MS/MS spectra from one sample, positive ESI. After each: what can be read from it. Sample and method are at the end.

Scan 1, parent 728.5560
95.085:6[C7H11+] 109.101:4[C8H13+] 294.316:14[C20H40N+] 337.274:100[C21H37O3+] 338.277:19 392.293:17
What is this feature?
Composition C41H79NO7P+; not identified further. Class: Glycerophospholipids. Observed at 21.9 min.

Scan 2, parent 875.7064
573.488:7[C37H65O4+] 575.503:12 576.507:4 595.470:10 596.474:3 597.486:21 598.490:6 619.470:14[C39H64NaO4+] 620.473:4 875.710:100[precursor]
Which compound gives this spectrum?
Likely formula C55H96O6 ([M+Na]+, ion C55H96NaO6+). Class: Glycerolipids. Observed at 26.7 min.

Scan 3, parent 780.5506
184.040:100[C11H6NO2+] 596.497:8 719.522:4 720.496:41[C41H71NO7P+ (loss of C3H8O)] 721.478:13[C41H70O8P+ (loss of C3H9N)]
Annotation?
Likely formula C44H78NO8P ([M+H]+, ion C44H79NO8P+). Class: Glycerophospholipids. Observed at 17.0 min.

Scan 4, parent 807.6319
146.982:16[C2H5NaO4P+] 624.569:100 625.573:37 748.562:40[C42H80NNaO6P+ (loss of C3H9N)] 749.566:16
Which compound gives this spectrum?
Lipid SM 40:2;O2 (C45H89N2O6P, [M+Na]+); chains and positions are not fixed. Observed at 22.1 min.

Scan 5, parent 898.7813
95.085:45[C7H11+] 109.101:31[C8H13+] 121.101:26[C9H13+] 135.117:23[C10H15+] 263.237:22[C18H31O+] 599.504:64[C39H67O4+] 600.507:73 601.518:81[C39H69O4+] 602.522:100 882.762:27
Which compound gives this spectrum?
Level 3: TG 54:5 | C57H100O6 | [M+NH4]+. Observed at 27.2 min.

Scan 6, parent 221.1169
165.055:44[C9H9O3+ (loss of C4H8)] 179.107:33[C11H15O2+ (loss of C2H2O)] 193.123:3[C12H17O2+ (loss of CO)] 203.107:3[C13H15O2+ (loss of H2O)] 221.117:100[precursor]
Identity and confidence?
Composition C13H17O3+; not identified further. Observed at 5.2 min.

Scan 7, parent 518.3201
104.107:43[C5H14NO+] 146.982:10[C2H5NaO4P+] 313.274:6[C19H37O3+] 459.249:100[C21H41NaO7P+ (loss of C3H9N)] 460.252:18 518.322:10[precursor]
Which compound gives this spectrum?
Lipid LPC 16:0 (C24H50NO7P, [M+Na]+); chains and positions are not fixed. Observed at 7.4 min.

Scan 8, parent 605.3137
159.081:10[C11H11O+] 213.164:12[C16H21+] 215.143:29[C15H19O+] 223.052:26[C11H12O3P+] 243.175:11[C17H23O+] 271.206:59[C19H27O+] 279.115:100[C15H20O3P+] 297.125:13 335.177:48[C19H28O3P+] 605.317:46[precursor]
Annotation?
[M+H]+ of C33H50O6P2. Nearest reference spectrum Bis (2,4-di-tert-butylphenyl) pentaerythritol diphosphite, CC(C)(C)c1ccc(OP2OCC3(CO2)COP(Oc2ccc(C(C)(C)C)cc2C(C)(C)C)OC3)c(C(C)(C)C)c1; the fit is partial, so an isomer is as likely. Observed at 20.1 min.

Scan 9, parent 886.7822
577.521:5[C37H69O4+] 587.564:45[C39H73NO2+•] 589.538:73[C35H73O6+] 591.509:12 599.546:37 601.520:46[C39H69O4+] 613.544:6 851.767:10 869.761:100[C56H101O6+ (loss of NH3)]
Identity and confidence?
Composition C56H104NO6+; not identified further. Class: Glycerolipids. Observed at 27.3 min.

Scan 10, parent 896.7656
95.085:58[C7H11+] 109.101:41[C8H13+] 121.101:50[C9H13+] 135.117:39[C10H15+] 597.489:62[C39H65O4+] 598.492:44 599.504:93[C39H67O4+] 600.507:76 601.519:100[C39H69O4+] 602.522:87
Annotation?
Level 3: TG 54:6 | C57H98O6 | [M+NH4]+. Observed at 26.8 min.

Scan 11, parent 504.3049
341.305:9[C21H41O3+ (loss of C2H7NNaO4P)] 443.253:13[C21H41NaO6P+ (loss of C2H7NO)] 461.263:100[C21H43NaO7P+ (loss of C2H5N)] 467.388:5 485.398:5 504.304:5[precursor]
What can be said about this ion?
LPE 18:0, C23H48NO7P, [M+Na]+ (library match). The spectrum gives chain length, not branching or attachment site. Belongs to lysophosphatidylethanolamine. Observed at 9.5 min.

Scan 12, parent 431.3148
97.065:29[C6H9O+] 98.984:34 177.127:24[C12H17O+] 269.190:21[C19H25O+ (loss of C8H18O3)] 297.221:15[C21H29O+ (loss of C6H14O3)] 367.299:38[C26H39O+ (loss of CH2O2 + H2O)] 377.284:28[C27H37O+ (loss of 3 H2O)] 395.294:100[C27H39O2+ (loss of 2 H2O)] 413.305:39[C27H41O3+ (loss of H2O)] 431.315:54[precursor]
Which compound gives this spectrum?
C27H42O4, [M+H]+: C12CCC3(C)C(C(C)CCCC(C)C(=O)O)CCC3C1C(O)CC1=CC(=O)CCC12C or an isomer (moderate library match). Class: Steroids and steroid derivatives. Observed at 4.7 min.

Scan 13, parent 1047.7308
104.107:57[C5H14NO+] 184.073:100[C5H15NO4P+] 506.361:19 507.364:4 524.371:99 525.375:23
Identity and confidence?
Composition C52H109N2O14P2+; not identified further. Class: Glycerophospholipids. Observed at 9.1 min.

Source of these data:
Organism: Homo sapiens
MS platform: LTQ Velos ETD
Method: LC-MS/MS lipidomics, positive mode
Clinical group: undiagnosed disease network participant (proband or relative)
Material: blood plasma
Data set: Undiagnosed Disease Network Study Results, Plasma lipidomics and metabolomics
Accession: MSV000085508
